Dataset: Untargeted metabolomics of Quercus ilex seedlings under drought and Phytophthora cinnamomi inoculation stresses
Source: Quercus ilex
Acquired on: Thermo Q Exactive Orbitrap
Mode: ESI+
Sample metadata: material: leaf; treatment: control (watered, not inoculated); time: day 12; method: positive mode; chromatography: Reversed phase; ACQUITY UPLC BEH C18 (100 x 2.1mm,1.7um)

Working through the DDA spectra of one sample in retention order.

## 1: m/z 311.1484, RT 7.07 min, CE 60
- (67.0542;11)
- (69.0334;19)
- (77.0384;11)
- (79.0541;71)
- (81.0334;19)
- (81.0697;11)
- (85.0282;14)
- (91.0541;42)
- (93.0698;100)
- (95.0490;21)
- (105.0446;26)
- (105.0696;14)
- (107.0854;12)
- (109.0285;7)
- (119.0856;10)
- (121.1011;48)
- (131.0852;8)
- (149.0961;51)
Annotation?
Ion formula C16H23O6+; adduct and structure open. (p = 0.99).
Annotated peaks: 67.0542: C5H7+; 69.0334: C4H5O+; 77.0384: C6H5+; 79.0541: C6H7+; 81.0334: C5H5O+; 81.0697: C6H9+; 85.0282: C4H5O2+; 91.0541: C7H7+; 93.0698: C7H9+; 95.0490: C6H7O+; 105.0696: C8H9+; 107.0854: C8H11+; 109.0285: C6H5O2+; 119.0856: C9H11+ (loss of C7H12O6); 121.1011: C9H13+ (loss of C7H10O6); 131.0852: C10H11+ (loss of C6H12O6); 149.0961: C10H13O+ (loss of C6H10O5)

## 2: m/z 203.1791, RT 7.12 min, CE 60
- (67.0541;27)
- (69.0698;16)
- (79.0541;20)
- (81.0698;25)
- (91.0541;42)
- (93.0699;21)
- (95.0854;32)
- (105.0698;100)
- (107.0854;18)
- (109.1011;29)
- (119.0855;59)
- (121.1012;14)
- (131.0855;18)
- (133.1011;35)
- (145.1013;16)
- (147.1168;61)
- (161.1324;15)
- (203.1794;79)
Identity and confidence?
Ion formula C15H23+; adduct and structure open. (p = 1.00).
Annotated peaks: 67.0541: C5H7+ (loss of C10H16); 69.0698: C5H9+ (loss of C10H14); 79.0541: C6H7+ (loss of C9H16); 81.0698: C6H9+ (loss of C9H14); 91.0541: C7H7+ (loss of C8H16); 93.0699: C7H9+ (loss of C8H14); 95.0854: C7H11+ (loss of C8H12); 105.0698: C8H9+ (loss of C7H14); 107.0854: C8H11+ (loss of C7H12); 109.1011: C8H13+ (loss of C7H10); 119.0855: C9H11+ (loss of C6H12); 121.1012: C9H13+ (loss of C6H10); 131.0855: C10H11+ (loss of C5H12); 133.1011: C10H13+ (loss of C5H10); 145.1013: C11H13+ (loss of C4H10); 147.1168: C11H15+ (loss of C4H8); 161.1324: C12H17+ (loss of C3H6); 203.1794: C15H23+ precursor

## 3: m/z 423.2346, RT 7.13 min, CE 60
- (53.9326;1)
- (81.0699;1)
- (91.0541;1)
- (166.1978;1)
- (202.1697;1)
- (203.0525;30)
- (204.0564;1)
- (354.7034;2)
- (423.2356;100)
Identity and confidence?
Ion C21H36NaO7+, likely [M+Na]+ of C21H36O7; structure open. (p = 0.90).
Annotated peaks: 91.0541: C7H7+; 203.0525: C6H12NaO6+; 423.2356: C21H36NaO7+ precursor

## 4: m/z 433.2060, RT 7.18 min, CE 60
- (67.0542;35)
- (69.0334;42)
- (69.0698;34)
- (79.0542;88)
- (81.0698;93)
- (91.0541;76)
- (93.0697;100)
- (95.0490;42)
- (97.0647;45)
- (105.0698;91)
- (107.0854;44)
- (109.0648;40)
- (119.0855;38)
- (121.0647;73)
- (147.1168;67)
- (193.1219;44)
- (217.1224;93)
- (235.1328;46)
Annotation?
Ion C20H33O10+, likely [M+H]+ of C20H32O10; structure open. (p = 0.97).
Annotated peaks: 67.0542: C5H7+; 69.0334: C4H5O+; 69.0698: C5H9+; 79.0542: C6H7+; 81.0698: C6H9+; 91.0541: C7H7+; 93.0697: C7H9+; 95.0490: C6H7O+; 97.0647: C6H9O+; 105.0698: C8H9+; 107.0854: C8H11+; 109.0648: C7H9O+; 119.0855: C9H11+; 121.0647: C8H9O+; 147.1168: C11H15+; 193.1219: C12H17O2+; 217.1224: C14H17O2+; 235.1328: C14H19O3+ (loss of C6H14O7)

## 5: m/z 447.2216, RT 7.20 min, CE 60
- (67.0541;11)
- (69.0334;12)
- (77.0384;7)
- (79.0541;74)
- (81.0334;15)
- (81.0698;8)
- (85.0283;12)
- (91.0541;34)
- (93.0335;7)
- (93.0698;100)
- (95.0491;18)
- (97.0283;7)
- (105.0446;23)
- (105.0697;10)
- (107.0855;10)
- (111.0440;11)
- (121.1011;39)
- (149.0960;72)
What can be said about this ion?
Ion C21H35O10+, likely [M+H]+ of C21H34O10; structure open. (p = 0.82).
Annotated peaks: 67.0541: C5H7+; 69.0334: C4H5O+; 77.0384: C6H5+; 79.0541: C6H7+; 81.0334: C5H5O+; 81.0698: C6H9+; 85.0283: C4H5O2+; 91.0541: C7H7+; 93.0335: C6H5O+; 93.0698: C7H9+; 95.0491: C6H7O+; 97.0283: C5H5O2+; 105.0697: C8H9+; 107.0855: C8H11+; 111.0440: C6H7O2+; 121.1011: C9H13+; 149.0960: C10H13O+

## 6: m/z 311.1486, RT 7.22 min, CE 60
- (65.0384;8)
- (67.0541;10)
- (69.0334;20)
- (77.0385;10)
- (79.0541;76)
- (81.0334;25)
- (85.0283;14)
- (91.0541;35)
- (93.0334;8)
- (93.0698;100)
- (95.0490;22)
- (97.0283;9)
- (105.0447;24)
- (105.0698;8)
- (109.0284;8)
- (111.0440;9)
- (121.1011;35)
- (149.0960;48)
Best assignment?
Ion formula C16H23O6+; adduct and structure open. (p = 0.99).
Annotated peaks: 65.0384: C5H5+; 67.0541: C5H7+; 69.0334: C4H5O+; 77.0385: C6H5+; 79.0541: C6H7+; 81.0334: C5H5O+; 85.0283: C4H5O2+; 91.0541: C7H7+; 93.0334: C6H5O+; 93.0698: C7H9+; 95.0490: C6H7O+; 97.0283: C5H5O2+; 105.0698: C8H9+; 109.0284: C6H5O2+; 111.0440: C6H7O2+; 121.1011: C9H13+ (loss of C7H10O6); 149.0960: C10H13O+ (loss of C6H10O5)

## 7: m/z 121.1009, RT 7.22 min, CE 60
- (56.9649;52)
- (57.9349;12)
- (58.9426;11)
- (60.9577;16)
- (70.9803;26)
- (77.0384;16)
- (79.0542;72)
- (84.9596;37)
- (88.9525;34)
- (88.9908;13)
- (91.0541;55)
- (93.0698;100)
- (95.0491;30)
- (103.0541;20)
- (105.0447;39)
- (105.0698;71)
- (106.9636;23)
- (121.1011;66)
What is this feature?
Ion formula C9H13+; adduct and structure open. (p = 1.00).
Structure candidates for C9H14O [M+H-H2O]+, most likely first: 2-methylocta-3,5,7-trien-2-ol, C=CC=CC=CC(C)(C)O 0.03; nona-3,5,7-trien-2-ol, CC=CC=CC=CC(C)O 0.03; 2,6-dimethylhept-5-en-3-yn-2-ol, CC(C)=CC#CC(C)(C)O 0.03; something else 0.91
Annotated peaks: 77.0384: C6H5+ (loss of C3H8); 79.0542: C6H7+ (loss of C3H6); 91.0541: C7H7+ (loss of C2H6); 93.0698: C7H9+ (loss of C2H4); 105.0698: C8H9+ (loss of CH4); 121.1011: C9H13+ precursor

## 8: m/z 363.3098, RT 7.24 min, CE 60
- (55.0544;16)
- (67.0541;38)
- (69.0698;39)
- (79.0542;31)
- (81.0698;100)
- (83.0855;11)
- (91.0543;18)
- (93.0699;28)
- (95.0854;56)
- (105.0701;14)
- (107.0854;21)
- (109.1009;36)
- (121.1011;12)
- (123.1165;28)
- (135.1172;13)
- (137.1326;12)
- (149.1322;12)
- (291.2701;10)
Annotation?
Ion C20H43O5+, likely [M+H]+ of C20H42O5; structure open. (p = 0.93).
Annotated peaks: 55.0544: C4H7+; 67.0541: C5H7+; 69.0698: C5H9+; 79.0542: C6H7+; 81.0698: C6H9+; 83.0855: C6H11+; 91.0543: C7H7+; 93.0699: C7H9+; 95.0854: C7H11+; 105.0701: C8H9+; 107.0854: C8H11+; 109.1009: C8H13+; 121.1011: C9H13+; 123.1165: C9H15+; 135.1172: C10H15+; 137.1326: C10H17+; 149.1322: C11H17+

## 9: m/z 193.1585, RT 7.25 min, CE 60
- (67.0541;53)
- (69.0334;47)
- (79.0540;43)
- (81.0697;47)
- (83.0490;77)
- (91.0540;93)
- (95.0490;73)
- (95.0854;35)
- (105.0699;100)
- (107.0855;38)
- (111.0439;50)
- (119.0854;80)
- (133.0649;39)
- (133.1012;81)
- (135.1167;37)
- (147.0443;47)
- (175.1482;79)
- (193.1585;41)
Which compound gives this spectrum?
Ion formula C13H21O+; adduct and structure open. (p = 0.99).
Annotated peaks: 67.0541: C5H7+ (loss of C8H14O); 69.0334: C4H5O+ (loss of C9H16); 79.0540: C6H7+ (loss of C7H14O); 81.0697: C6H9+ (loss of C7H12O); 83.0490: C5H7O+ (loss of C8H14); 91.0540: C7H7+ (loss of C6H14O); 95.0490: C6H7O+ (loss of C7H14); 95.0854: C7H11+ (loss of C6H10O); 105.0699: C8H9+ (loss of C5H12O); 107.0855: C8H11+ (loss of C5H10O); 119.0854: C9H11+ (loss of C4H10O); 133.1012: C10H13+ (loss of C3H8O); 135.1167: C10H15+ (loss of C3H6O); 175.1482: C13H19+ (loss of H2O); 193.1585: C13H21O+ precursor

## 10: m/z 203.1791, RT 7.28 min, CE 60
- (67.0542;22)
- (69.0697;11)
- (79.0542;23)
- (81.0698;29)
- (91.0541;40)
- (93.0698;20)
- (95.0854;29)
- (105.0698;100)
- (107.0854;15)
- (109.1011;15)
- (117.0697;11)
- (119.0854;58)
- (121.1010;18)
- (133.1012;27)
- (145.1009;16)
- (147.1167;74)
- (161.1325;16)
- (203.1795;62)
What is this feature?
Ion formula C15H23+; adduct and structure open. (p = 1.00).
Annotated peaks: 67.0542: C5H7+ (loss of C10H16); 69.0697: C5H9+ (loss of C10H14); 79.0542: C6H7+ (loss of C9H16); 81.0698: C6H9+ (loss of C9H14); 91.0541: C7H7+ (loss of C8H16); 93.0698: C7H9+ (loss of C8H14); 95.0854: C7H11+ (loss of C8H12); 105.0698: C8H9+ (loss of C7H14); 107.0854: C8H11+ (loss of C7H12); 109.1011: C8H13+ (loss of C7H10); 117.0697: C9H9+ (loss of C6H14); 119.0854: C9H11+ (loss of C6H12); 121.1010: C9H13+ (loss of C6H10); 133.1012: C10H13+ (loss of C5H10); 145.1009: C11H13+ (loss of C4H10); 147.1167: C11H15+ (loss of C4H8); 161.1325: C12H17+ (loss of C3H6); 203.1795: C15H23+ precursor

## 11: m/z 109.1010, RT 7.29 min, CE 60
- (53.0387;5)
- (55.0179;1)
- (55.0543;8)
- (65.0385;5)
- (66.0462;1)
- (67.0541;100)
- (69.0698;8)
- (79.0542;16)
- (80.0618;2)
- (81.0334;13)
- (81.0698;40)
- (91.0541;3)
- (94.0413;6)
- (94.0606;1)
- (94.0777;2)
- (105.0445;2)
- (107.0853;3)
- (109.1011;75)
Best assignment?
Ion formula C8H13+; adduct and structure open. (p = 1.00) May be an in-source fragment of 8.
Annotated peaks: 53.0387: C4H5+ (loss of C4H8); 55.0543: C4H7+ (loss of C4H6); 65.0385: C5H5+ (loss of C3H8); 67.0541: C5H7+ (loss of C3H6); 69.0698: C5H9+ (loss of C3H4); 79.0542: C6H7+ (loss of C2H6); 81.0698: C6H9+ (loss of C2H4); 109.1011: C8H13+ precursor

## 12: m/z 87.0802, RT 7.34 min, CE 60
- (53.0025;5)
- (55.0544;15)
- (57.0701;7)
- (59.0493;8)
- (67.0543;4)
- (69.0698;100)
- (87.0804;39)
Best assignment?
Ion C5H11O+, likely [M+H]+ of C5H10O; structure open. (p = 0.99).
Structure candidates for C5H10O [M+H]+, most likely first: Cyclopentanol, OC1CCCC1 0.25; 2-Methyltetrahydrofuran, CC1CCCO1 0.05; Isoprenol, C=C(C)CCO 0.04; Tetrahydropyran, C1CCOCC1 0.03; something else 0.63
Annotated peaks: 55.0544: C4H7+ (loss of CH4O); 57.0701: C4H9+ (loss of CH2O); 59.0493: C3H7O+ (loss of C2H4); 69.0698: C5H9+ (loss of H2O); 87.0804: C5H11O+ precursor

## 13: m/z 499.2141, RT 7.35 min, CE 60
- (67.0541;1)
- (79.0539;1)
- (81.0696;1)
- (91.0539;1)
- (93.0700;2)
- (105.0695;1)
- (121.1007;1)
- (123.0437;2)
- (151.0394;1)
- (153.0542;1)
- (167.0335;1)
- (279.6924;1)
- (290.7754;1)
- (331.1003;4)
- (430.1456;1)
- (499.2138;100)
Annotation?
Ion C22H36NaO11+, likely [M+Na]+ of C22H36O11; structure open. This ion alone may not settle the call. (p = 0.91).
Annotated peaks: 67.0541: C5H7+; 79.0539: C6H7+; 81.0696: C6H9+; 91.0539: C7H7+; 93.0700: C7H9+; 105.0695: C8H9+; 121.1007: C9H13+; 123.0437: C7H7O2+; 151.0394: C8H7O3+; 153.0542: C8H9O3+; 167.0335: C8H7O4+; 331.1003: C12H20NaO9+ (loss of C10H16O2); 499.2138: C22H36NaO11+ precursor

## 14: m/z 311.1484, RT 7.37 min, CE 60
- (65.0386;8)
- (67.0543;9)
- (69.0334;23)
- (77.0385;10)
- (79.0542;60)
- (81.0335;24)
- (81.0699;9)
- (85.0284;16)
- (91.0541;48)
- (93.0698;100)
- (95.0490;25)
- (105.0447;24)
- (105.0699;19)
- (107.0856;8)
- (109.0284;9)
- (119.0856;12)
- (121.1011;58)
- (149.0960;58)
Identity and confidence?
Ion formula C16H23O6+; adduct and structure open. (p = 0.99).
Annotated peaks: 65.0386: C5H5+; 67.0543: C5H7+; 69.0334: C4H5O+; 77.0385: C6H5+; 79.0542: C6H7+; 81.0335: C5H5O+; 81.0699: C6H9+; 85.0284: C4H5O2+; 91.0541: C7H7+; 93.0698: C7H9+; 95.0490: C6H7O+; 105.0699: C8H9+; 107.0856: C8H11+; 109.0284: C6H5O2+; 119.0856: C9H11+ (loss of C7H12O6); 121.1011: C9H13+ (loss of C7H10O6); 149.0960: C10H13O+ (loss of C6H10O5)

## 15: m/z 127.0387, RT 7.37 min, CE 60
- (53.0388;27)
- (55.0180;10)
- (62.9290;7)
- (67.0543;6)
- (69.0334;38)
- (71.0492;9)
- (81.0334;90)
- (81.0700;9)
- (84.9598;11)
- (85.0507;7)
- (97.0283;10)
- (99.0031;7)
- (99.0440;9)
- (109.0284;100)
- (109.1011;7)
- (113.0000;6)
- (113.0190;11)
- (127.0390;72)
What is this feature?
Ion formula C6H7O3+; adduct and structure open. Likely class: Organooxygen compounds. (p = 1.00).
Annotated peaks: 53.0388: C4H5+ (loss of C2H2O3); 55.0180: C3H3O+ (loss of C3H4O2); 69.0334: C4H5O+ (loss of C2H2O2); 71.0492: C4H7O+ (loss of C2O2); 81.0334: C5H5O+ (loss of CH2O2); 97.0283: C5H5O2+ (loss of CH2O); 99.0440: C5H7O2+ (loss of CO); 109.0284: C6H5O2+ (loss of H2O); 127.0390: C6H7O3+ precursor

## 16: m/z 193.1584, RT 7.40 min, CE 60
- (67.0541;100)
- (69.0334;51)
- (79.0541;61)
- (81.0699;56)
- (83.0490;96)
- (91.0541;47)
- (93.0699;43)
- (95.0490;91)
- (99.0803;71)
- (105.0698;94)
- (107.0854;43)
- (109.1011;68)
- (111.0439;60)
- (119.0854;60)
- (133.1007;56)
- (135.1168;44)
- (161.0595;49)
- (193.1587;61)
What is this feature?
Ion C13H21O+, likely [M+H]+ of C13H20O; structure open. (p = 0.91).
Structure candidates for C13H20O [M+H]+, most likely first: Ionone, CC(=O)C=CC1C(C)=CCCC1(C)C 0.09; pseudoionone, CC(=O)C=CC=C(C)CCC=C(C)C 0.09; something else 0.82
Annotated peaks: 67.0541: C5H7+ (loss of C8H14O); 69.0334: C4H5O+ (loss of C9H16); 79.0541: C6H7+ (loss of C7H14O); 81.0699: C6H9+ (loss of C7H12O); 83.0490: C5H7O+ (loss of C8H14); 91.0541: C7H7+ (loss of C6H14O); 93.0699: C7H9+ (loss of C6H12O); 95.0490: C6H7O+ (loss of C7H14); 99.0803: C6H11O+ (loss of C7H10); 105.0698: C8H9+ (loss of C5H12O); 107.0854: C8H11+ (loss of C5H10O); 109.1011: C8H13+ (loss of C5H8O); 119.0854: C9H11+ (loss of C4H10O); 133.1007: C10H13+ (loss of C3H8O); 135.1168: C10H15+ (loss of C3H6O); 193.1587: C13H21O+ precursor

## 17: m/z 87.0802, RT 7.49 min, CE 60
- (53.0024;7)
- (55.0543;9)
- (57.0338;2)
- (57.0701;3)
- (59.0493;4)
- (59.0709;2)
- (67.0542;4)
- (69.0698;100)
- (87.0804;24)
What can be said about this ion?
Ion C5H11O+, likely [M+H]+ of C5H10O; structure open. (p = 0.99).
Structure candidates for C5H10O [M+H]+, most likely first: Cyclopentanol, OC1CCCC1 0.25; 2-Methyltetrahydrofuran, CC1CCCO1 0.05; Isoprenol, C=C(C)CCO 0.04; Tetrahydropyran, C1CCOCC1 0.03; something else 0.63
Annotated peaks: 55.0543: C4H7+ (loss of CH4O); 59.0493: C3H7O+ (loss of C2H4); 69.0698: C5H9+ (loss of H2O); 87.0804: C5H11O+ precursor

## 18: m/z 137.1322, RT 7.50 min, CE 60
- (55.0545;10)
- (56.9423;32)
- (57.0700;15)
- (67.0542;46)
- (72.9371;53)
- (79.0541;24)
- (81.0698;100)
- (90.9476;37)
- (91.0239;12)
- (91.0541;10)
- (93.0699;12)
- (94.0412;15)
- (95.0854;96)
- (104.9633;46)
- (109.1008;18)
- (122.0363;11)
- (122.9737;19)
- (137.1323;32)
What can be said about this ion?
Ion formula C10H17+; adduct and structure open. (p = 1.00).
Annotated peaks: 55.0545: C4H7+ (loss of C6H10); 57.0700: C4H9+ (loss of C6H8); 67.0542: C5H7+ (loss of C5H10); 79.0541: C6H7+ (loss of C4H10); 81.0698: C6H9+ (loss of C4H8); 93.0699: C7H9+ (loss of C3H8); 95.0854: C7H11+ (loss of C3H6); 109.1008: C8H13+ (loss of C2H4); 137.1323: C10H17+ precursor

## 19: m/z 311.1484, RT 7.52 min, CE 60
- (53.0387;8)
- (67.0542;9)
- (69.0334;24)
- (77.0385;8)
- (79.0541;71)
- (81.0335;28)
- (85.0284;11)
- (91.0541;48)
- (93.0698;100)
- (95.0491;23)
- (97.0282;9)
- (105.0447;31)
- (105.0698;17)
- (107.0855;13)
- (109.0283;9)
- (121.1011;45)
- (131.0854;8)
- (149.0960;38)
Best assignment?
Ion formula C16H23O6+; adduct and structure open. (p = 0.99).
Annotated peaks: 53.0387: C4H5+; 67.0542: C5H7+; 69.0334: C4H5O+; 77.0385: C6H5+; 79.0541: C6H7+; 81.0335: C5H5O+; 85.0284: C4H5O2+; 91.0541: C7H7+; 93.0698: C7H9+; 95.0491: C6H7O+; 97.0282: C5H5O2+; 105.0698: C8H9+; 107.0855: C8H11+; 109.0283: C6H5O2+; 121.1011: C9H13+ (loss of C7H10O6); 131.0854: C10H11+ (loss of C6H12O6); 149.0960: C10H13O+ (loss of C6H10O5)

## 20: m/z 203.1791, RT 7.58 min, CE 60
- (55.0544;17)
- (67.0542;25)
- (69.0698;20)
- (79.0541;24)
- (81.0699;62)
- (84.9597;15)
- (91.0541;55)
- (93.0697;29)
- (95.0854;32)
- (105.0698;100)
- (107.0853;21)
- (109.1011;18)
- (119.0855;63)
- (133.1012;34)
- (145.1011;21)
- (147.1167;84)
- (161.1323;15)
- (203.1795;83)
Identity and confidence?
Ion formula C15H23+; adduct and structure open. (p = 1.00).
Annotated peaks: 55.0544: C4H7+ (loss of C11H16); 67.0542: C5H7+ (loss of C10H16); 69.0698: C5H9+ (loss of C10H14); 79.0541: C6H7+ (loss of C9H16); 81.0699: C6H9+ (loss of C9H14); 91.0541: C7H7+ (loss of C8H16); 93.0697: C7H9+ (loss of C8H14); 95.0854: C7H11+ (loss of C8H12); 105.0698: C8H9+ (loss of C7H14); 107.0853: C8H11+ (loss of C7H12); 109.1011: C8H13+ (loss of C7H10); 119.0855: C9H11+ (loss of C6H12); 133.1012: C10H13+ (loss of C5H10); 145.1011: C11H13+ (loss of C4H10); 147.1167: C11H15+ (loss of C4H8); 161.1323: C12H17+ (loss of C3H6); 203.1795: C15H23+ precursor

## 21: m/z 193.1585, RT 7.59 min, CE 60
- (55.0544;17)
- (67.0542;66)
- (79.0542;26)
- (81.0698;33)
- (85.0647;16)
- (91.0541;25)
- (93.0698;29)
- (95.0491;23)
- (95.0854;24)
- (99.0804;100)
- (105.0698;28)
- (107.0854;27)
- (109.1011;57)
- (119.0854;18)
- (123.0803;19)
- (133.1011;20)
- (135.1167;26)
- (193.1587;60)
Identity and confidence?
Ion C13H21O+, likely [M+H]+ of C13H20O; structure open. (p = 0.89).
Structure candidates for C13H20O [M+H]+, most likely first: Ionone, CC(=O)C=CC1C(C)=CCCC1(C)C 0.09; pseudoionone, CC(=O)C=CC=C(C)CCC=C(C)C 0.09; something else 0.82
Annotated peaks: 55.0544: C4H7+ (loss of C9H14O); 67.0542: C5H7+ (loss of C8H14O); 79.0542: C6H7+ (loss of C7H14O); 81.0698: C6H9+ (loss of C7H12O); 85.0647: C5H9O+ (loss of C8H12); 91.0541: C7H7+ (loss of C6H14O); 93.0698: C7H9+ (loss of C6H12O); 95.0491: C6H7O+ (loss of C7H14); 95.0854: C7H11+ (loss of C6H10O); 99.0804: C6H11O+ (loss of C7H10); 105.0698: C8H9+ (loss of C5H12O); 107.0854: C8H11+ (loss of C5H10O); 109.1011: C8H13+ (loss of C5H8O); 119.0854: C9H11+ (loss of C4H10O); 123.0803: C8H11O+ (loss of C5H10); 133.1011: C10H13+ (loss of C3H8O); 135.1167: C10H15+ (loss of C3H6O); 193.1587: C13H21O+ precursor

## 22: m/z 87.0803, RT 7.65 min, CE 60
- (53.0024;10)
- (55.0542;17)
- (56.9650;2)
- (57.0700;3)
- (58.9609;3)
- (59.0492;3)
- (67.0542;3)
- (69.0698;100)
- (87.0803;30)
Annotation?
Ion C5H11O+, likely [M+H]+ of C5H10O; structure open. (p = 0.98).
Structure candidates for C5H10O [M+H]+, most likely first: Cyclopentanol, OC1CCCC1 0.25; 2-Methyltetrahydrofuran, CC1CCCO1 0.05; Isoprenol, C=C(C)CCO 0.04; Tetrahydropyran, C1CCOCC1 0.03; something else 0.63
Annotated peaks: 55.0542: C4H7+ (loss of CH4O); 69.0698: C5H9+ (loss of H2O); 87.0803: C5H11O+ precursor

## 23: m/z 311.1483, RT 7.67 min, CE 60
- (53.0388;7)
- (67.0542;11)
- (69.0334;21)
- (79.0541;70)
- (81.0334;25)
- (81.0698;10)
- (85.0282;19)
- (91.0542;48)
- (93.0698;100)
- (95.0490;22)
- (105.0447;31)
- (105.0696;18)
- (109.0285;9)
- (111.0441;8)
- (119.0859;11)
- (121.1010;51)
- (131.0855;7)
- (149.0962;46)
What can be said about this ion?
Ion formula C16H23O6+; adduct and structure open. (p = 0.99).
Annotated peaks: 53.0388: C4H5+; 67.0542: C5H7+; 69.0334: C4H5O+; 79.0541: C6H7+; 81.0334: C5H5O+; 81.0698: C6H9+; 85.0282: C4H5O2+; 91.0542: C7H7+; 93.0698: C7H9+; 95.0490: C6H7O+; 105.0696: C8H9+; 109.0285: C6H5O2+; 111.0441: C6H7O2+; 119.0859: C9H11+ (loss of C7H12O6); 121.1010: C9H13+ (loss of C7H10O6); 131.0855: C10H11+ (loss of C6H12O6); 149.0962: C10H13O+ (loss of C6H10O5)

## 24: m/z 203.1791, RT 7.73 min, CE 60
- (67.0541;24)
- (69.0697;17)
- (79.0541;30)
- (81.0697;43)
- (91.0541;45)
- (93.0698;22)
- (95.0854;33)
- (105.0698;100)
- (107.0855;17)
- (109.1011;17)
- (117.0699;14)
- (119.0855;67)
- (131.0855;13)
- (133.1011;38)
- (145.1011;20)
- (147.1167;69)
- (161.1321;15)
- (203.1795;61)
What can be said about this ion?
Ion formula C15H23+; adduct and structure open. (p = 1.00).
Annotated peaks: 67.0541: C5H7+ (loss of C10H16); 69.0697: C5H9+ (loss of C10H14); 79.0541: C6H7+ (loss of C9H16); 81.0697: C6H9+ (loss of C9H14); 91.0541: C7H7+ (loss of C8H16); 93.0698: C7H9+ (loss of C8H14); 95.0854: C7H11+ (loss of C8H12); 105.0698: C8H9+ (loss of C7H14); 107.0855: C8H11+ (loss of C7H12); 109.1011: C8H13+ (loss of C7H10); 117.0699: C9H9+ (loss of C6H14); 119.0855: C9H11+ (loss of C6H12); 131.0855: C10H11+ (loss of C5H12); 133.1011: C10H13+ (loss of C5H10); 145.1011: C11H13+ (loss of C4H10); 147.1167: C11H15+ (loss of C4H8); 161.1321: C12H17+ (loss of C3H6); 203.1795: C15H23+ precursor

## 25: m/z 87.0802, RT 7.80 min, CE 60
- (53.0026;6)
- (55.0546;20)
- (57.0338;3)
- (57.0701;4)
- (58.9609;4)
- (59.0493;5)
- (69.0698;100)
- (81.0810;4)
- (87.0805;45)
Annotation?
Ion C5H11O+, likely [M+H]+ of C5H10O; structure open. (p = 0.97).
Structure candidates for C5H10O [M+H]+, most likely first: Cyclopentanol, OC1CCCC1 0.25; 2-Methyltetrahydrofuran, CC1CCCO1 0.05; Isoprenol, C=C(C)CCO 0.04; Tetrahydropyran, C1CCOCC1 0.03; something else 0.63
Annotated peaks: 55.0546: C4H7+ (loss of CH4O); 57.0701: C4H9+ (loss of CH2O); 59.0493: C3H7O+ (loss of C2H4); 69.0698: C5H9+ (loss of H2O); 87.0805: C5H11O+ precursor

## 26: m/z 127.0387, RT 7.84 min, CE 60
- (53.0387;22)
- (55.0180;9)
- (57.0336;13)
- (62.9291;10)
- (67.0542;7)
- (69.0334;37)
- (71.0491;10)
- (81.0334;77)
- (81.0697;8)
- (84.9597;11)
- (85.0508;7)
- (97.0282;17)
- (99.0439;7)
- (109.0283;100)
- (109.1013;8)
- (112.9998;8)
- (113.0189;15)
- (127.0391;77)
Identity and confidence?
Ion formula C6H7O3+; adduct and structure open. (p = 1.00).
Annotated peaks: 53.0387: C4H5+ (loss of C2H2O3); 55.0180: C3H3O+ (loss of C3H4O2); 57.0336: C3H5O+ (loss of C3H2O2); 69.0334: C4H5O+ (loss of C2H2O2); 71.0491: C4H7O+ (loss of C2O2); 81.0334: C5H5O+ (loss of CH2O2); 97.0282: C5H5O2+ (loss of CH2O); 99.0439: C5H7O2+ (loss of CO); 109.0283: C6H5O2+ (loss of H2O); 127.0391: C6H7O3+ precursor

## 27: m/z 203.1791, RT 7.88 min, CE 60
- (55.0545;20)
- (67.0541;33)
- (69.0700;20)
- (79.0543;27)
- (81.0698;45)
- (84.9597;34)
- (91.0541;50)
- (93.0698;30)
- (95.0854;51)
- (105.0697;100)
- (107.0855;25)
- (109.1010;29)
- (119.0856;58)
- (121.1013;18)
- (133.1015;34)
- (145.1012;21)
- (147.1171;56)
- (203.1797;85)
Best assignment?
Ion formula C15H23+; adduct and structure open. (p = 1.00).
Annotated peaks: 55.0545: C4H7+ (loss of C11H16); 67.0541: C5H7+ (loss of C10H16); 69.0700: C5H9+ (loss of C10H14); 79.0543: C6H7+ (loss of C9H16); 81.0698: C6H9+ (loss of C9H14); 91.0541: C7H7+ (loss of C8H16); 93.0698: C7H9+ (loss of C8H14); 95.0854: C7H11+ (loss of C8H12); 105.0697: C8H9+ (loss of C7H14); 107.0855: C8H11+ (loss of C7H12); 109.1010: C8H13+ (loss of C7H10); 119.0856: C9H11+ (loss of C6H12); 121.1013: C9H13+ (loss of C6H10); 133.1015: C10H13+ (loss of C5H10); 145.1012: C11H13+ (loss of C4H10); 147.1171: C11H15+ (loss of C4H8); 203.1797: C15H23+ precursor

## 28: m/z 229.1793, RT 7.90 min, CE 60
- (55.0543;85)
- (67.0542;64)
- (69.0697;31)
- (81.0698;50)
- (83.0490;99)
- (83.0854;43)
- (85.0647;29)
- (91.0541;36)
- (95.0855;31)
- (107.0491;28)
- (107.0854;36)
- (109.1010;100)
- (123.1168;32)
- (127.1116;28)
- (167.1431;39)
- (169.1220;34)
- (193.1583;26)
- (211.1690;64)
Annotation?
Ion formula C13H25O3+; adduct and structure open. (p = 0.98).
Annotated peaks: 55.0543: C4H7+ (loss of C9H18O3); 67.0542: C5H7+ (loss of C8H18O3); 69.0697: C5H9+ (loss of C8H16O3); 81.0698: C6H9+ (loss of C7H16O3); 83.0490: C5H7O+ (loss of C8H18O2); 83.0854: C6H11+ (loss of C7H14O3); 85.0647: C5H9O+ (loss of C8H16O2); 91.0541: C7H7+ (loss of C6H18O3); 95.0855: C7H11+ (loss of C6H14O3); 107.0491: C7H7O+ (loss of C6H18O2); 107.0854: C8H11+ (loss of C5H14O3); 109.1010: C8H13+ (loss of C5H12O3); 123.1168: C9H15+ (loss of C4H10O3); 127.1116: C8H15O+ (loss of C5H10O2); 167.1431: C11H19O+ (loss of C2H6O2); 169.1220: C10H17O2+ (loss of C3H8O); 193.1583: C13H21O+ (loss of 2 H2O); 211.1690: C13H23O2+ (loss of H2O)

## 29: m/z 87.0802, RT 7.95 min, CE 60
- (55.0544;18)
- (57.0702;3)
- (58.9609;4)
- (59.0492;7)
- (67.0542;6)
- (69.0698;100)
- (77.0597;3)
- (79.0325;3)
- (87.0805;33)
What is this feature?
Ion C5H11O+, likely [M+H]+ of C5H10O; structure open. (p = 0.97).
Structure candidates for C5H10O [M+H]+, most likely first: Cyclopentanol, OC1CCCC1 0.25; 2-Methyltetrahydrofuran, CC1CCCO1 0.05; Isoprenol, C=C(C)CCO 0.04; Tetrahydropyran, C1CCOCC1 0.03; something else 0.63
Annotated peaks: 55.0544: C4H7+ (loss of CH4O); 59.0492: C3H7O+ (loss of C2H4); 69.0698: C5H9+ (loss of H2O); 87.0805: C5H11O+ precursor
